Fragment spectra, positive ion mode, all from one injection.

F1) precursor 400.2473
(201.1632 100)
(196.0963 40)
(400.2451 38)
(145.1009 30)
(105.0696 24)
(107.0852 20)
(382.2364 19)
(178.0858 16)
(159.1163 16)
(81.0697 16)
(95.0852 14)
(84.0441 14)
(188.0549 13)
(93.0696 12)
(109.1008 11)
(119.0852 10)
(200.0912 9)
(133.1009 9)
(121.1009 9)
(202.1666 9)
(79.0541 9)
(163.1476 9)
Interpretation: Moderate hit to Altersetin, CC=CC=CC1C=CC2CC(C)CCC2C1(C)C(O)=C1C(=O)C(C(C)O)N=C1O; C24H33NO4 as [M+H]+. The formula is firmer than the structure. Ambiguous: CC=CC=CC1C=CC2CC(C)CCC2C1(C)C(=O)c1c(O)[nH]c(C(C)O)c1O fits too. RT 7.0 min.
Peak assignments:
  79.0541: C6H7+
  81.0697: C6H9+
  84.0441: C4H6NO+
  93.0696: C7H9+
  95.0852: C7H11+
  105.0696: C8H9+
  107.0852: C8H11+
  109.1008: C8H13+
  119.0852: C9H11+
  133.1009: C10H13+
  145.1009: C11H13+
  159.1163: C12H15+
  163.1476: C12H19+
  178.0858: C10H12NO2+
  196.0963: C10H14NO3+
  201.1632: C15H21+
  382.2364: C24H32NO3+
  400.2451: precursor

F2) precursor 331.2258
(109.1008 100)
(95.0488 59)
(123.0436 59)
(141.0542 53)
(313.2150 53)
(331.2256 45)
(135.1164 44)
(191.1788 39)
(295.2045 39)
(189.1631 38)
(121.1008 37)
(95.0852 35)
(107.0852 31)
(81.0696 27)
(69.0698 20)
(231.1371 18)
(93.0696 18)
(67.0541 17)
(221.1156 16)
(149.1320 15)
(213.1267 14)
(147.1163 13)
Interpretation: The ion is C21H31O3+. RT 7.0 min.
Peak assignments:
  67.0541: C5H7+
  69.0698: C5H9+
  81.0696: C6H9+
  93.0696: C7H9+
  95.0488: C6H7O+
  95.0852: C7H11+
  107.0852: C8H11+
  109.1008: C8H13+
  123.0436: C7H7O2+
  135.1164: C10H15+
  141.0542: C7H9O3+
  147.1163: C11H15+
  149.1320: C11H17+
  189.1631: C14H21+
  191.1788: C14H23+
  213.1267: C15H17O+
  221.1156: C13H17O3+
  231.1371: C15H19O2+
  295.2045: C21H27O+
  313.2150: C21H29O2+
  331.2256: precursor

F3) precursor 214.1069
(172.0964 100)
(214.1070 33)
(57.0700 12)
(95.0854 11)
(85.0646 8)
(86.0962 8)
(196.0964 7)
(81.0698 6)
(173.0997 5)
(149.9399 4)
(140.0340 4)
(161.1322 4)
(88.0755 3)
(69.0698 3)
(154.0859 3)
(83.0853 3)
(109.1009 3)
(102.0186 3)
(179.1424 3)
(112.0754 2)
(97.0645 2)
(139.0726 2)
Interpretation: The ion is C10H16NO4+. RT 7.1 min.
Peak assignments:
  57.0700: C4H9+
  81.0698: C6H9+
  85.0646: C5H9O+
  86.0962: C5H12N+
  95.0854: C7H11+
  140.0340: C6H6NO3+
  172.0964: C8H14NO3+
  196.0964: C10H14NO3+
  214.1070: precursor

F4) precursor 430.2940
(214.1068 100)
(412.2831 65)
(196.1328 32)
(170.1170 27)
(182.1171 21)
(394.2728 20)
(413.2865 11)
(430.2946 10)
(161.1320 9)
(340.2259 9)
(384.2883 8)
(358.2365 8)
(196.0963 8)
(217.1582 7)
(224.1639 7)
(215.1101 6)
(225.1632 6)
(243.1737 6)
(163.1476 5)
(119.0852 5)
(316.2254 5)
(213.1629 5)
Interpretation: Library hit: CCC(C)c1c(O)c(C(=O)C2C3C(C)CC(C)CC3C=CC2C2(C)OC2C)c(O)n1C; C26H39NO4; [M+H]+. RT 7.1 min.
Peak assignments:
  119.0852: C9H11+
  161.1320: C12H17+
  163.1476: C12H19+
  170.1170: C9H16NO2+ from *c1c(O)c(C(C)CC)n(C)c1O
  182.1171: C10H16NO2+
  196.0963: C10H14NO3+ from *C(=O)c1c(O)c(C(C)CC)n(C)c1O
  196.1328: C11H18NO2+
  213.1629: C16H21+
  214.1068: C10H16NO4+
  224.1639: C13H22NO2+
  225.1632: C17H21+
  243.1737: C17H23O+
  316.2254: C20H30NO2+
  340.2259: C22H30NO2+
  358.2365: C22H32NO3+ from *C1C=CC2CC(C)CC(C)C2C1C(=O)c1c(O)c(C(C)CC)n(C)c1O
  384.2883: C25H38NO2+
  394.2728: C26H36NO2+
  412.2831: C26H38NO3+
  430.2946: precursor

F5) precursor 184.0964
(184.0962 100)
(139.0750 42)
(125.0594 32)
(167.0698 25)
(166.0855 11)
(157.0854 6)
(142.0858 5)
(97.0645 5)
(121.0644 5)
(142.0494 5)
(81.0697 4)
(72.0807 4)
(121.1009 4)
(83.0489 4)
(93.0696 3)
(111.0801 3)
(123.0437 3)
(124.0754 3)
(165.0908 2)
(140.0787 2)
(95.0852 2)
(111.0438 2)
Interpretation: Ion C9H14NO3+, likely [M+H]+ of C9H13NO3; structure open. RT 7.1 min.
Chance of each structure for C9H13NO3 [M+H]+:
  3-Aipta, CC(=O)C1=C(O)C(C(C)C)NC1=O, p=15%
  none of these, p=85%
Peak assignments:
  72.0807: C4H10N+
  81.0697: C6H9+
  83.0489: C5H7O+
  93.0696: C7H9+
  95.0852: C7H11+
  97.0645: C6H9O+
  111.0438: C6H7O2+
  111.0801: C7H11O+
  121.0644: C8H9O+
  123.0437: C7H7O2+
  124.0754: C7H10NO+
  125.0594: C7H9O2+
  139.0750: C8H11O2+
  142.0494: C6H8NO3+
  142.0858: C7H12NO2+
  157.0854: C8H13O3+
  166.0855: C9H12NO2+
  167.0698: C9H11O3+
  184.0962: precursor

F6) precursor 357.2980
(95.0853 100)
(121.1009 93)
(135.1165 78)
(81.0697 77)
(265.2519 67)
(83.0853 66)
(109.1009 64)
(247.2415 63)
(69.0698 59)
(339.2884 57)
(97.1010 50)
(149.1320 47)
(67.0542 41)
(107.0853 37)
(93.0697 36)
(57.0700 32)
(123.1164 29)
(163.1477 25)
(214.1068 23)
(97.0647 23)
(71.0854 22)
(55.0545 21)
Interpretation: [M+H]+ of MG 18:1, C21H40O4. RT 7.1 min.
Peak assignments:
  55.0545: C4H7+
  57.0700: C4H9+
  67.0542: C5H7+
  69.0698: C5H9+
  71.0854: C5H11+
  81.0697: C6H9+
  83.0853: C6H11+
  93.0697: C7H9+
  95.0853: C7H11+
  97.0647: C6H9O+
  97.1010: C7H13+
  107.0853: C8H11+
  109.1009: C8H13+
  123.1164: C9H15+
  135.1165: C10H15+
  149.1320: C11H17+
  163.1477: C12H19+
  247.2415: C18H31+
  265.2519: C18H33O+
  339.2884: C21H39O3+

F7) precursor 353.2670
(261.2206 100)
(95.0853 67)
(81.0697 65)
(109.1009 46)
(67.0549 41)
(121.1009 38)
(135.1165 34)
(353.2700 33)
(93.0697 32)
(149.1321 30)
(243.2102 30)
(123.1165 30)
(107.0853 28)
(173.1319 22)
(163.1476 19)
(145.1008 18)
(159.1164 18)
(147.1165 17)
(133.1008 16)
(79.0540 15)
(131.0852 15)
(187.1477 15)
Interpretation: [M+H]+ of MG 18:3, C21H36O4. RT 7.1 min.
Peak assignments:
  67.0549: C5H7+
  79.0540: C6H7+
  81.0697: C6H9+
  93.0697: C7H9+
  95.0853: C7H11+
  107.0853: C8H11+
  109.1009: C8H13+
  123.1165: C9H15+
  131.0852: C10H11+
  133.1008: C10H13+
  135.1165: C10H15+
  145.1008: C11H13+
  147.1165: C11H15+
  149.1321: C11H17+
  159.1164: C12H15+
  163.1476: C12H19+
  173.1319: C13H17+
  187.1477: C14H19+
  243.2102: C18H27+
  261.2206: C18H29O+
  353.2700: precursor

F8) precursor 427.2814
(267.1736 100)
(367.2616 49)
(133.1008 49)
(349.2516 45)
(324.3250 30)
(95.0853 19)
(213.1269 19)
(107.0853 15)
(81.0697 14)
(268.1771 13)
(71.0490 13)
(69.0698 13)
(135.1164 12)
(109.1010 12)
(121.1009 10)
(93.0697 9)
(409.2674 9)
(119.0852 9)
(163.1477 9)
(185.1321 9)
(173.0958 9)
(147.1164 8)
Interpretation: The ion is C27H39O4+. RT 7.2 min.
Peak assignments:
  69.0698: C5H9+
  71.0490: C4H7O+
  81.0697: C6H9+
  93.0697: C7H9+
  95.0853: C7H11+
  107.0853: C8H11+
  109.1010: C8H13+
  119.0852: C9H11+
  133.1008: C10H13+
  135.1164: C10H15+
  147.1164: C11H15+
  163.1477: C12H19+
  173.0958: C12H13O+
  185.1321: C14H17+
  213.1269: C15H17O+
  267.1736: C19H23O+
  349.2516: C25H33O+
  367.2616: C25H35O2+

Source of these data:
Species: Alternaria
Acquired on: Q Exactive
Preparation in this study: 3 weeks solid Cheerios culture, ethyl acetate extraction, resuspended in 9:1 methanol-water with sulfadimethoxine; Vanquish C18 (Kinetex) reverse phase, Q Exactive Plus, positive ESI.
Extract: ethyl acetate
Method: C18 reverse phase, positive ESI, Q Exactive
Material: fungal culture extract
Time: 3 weeks
Study: Chemical and Genetic Fungal Diversity
Accession: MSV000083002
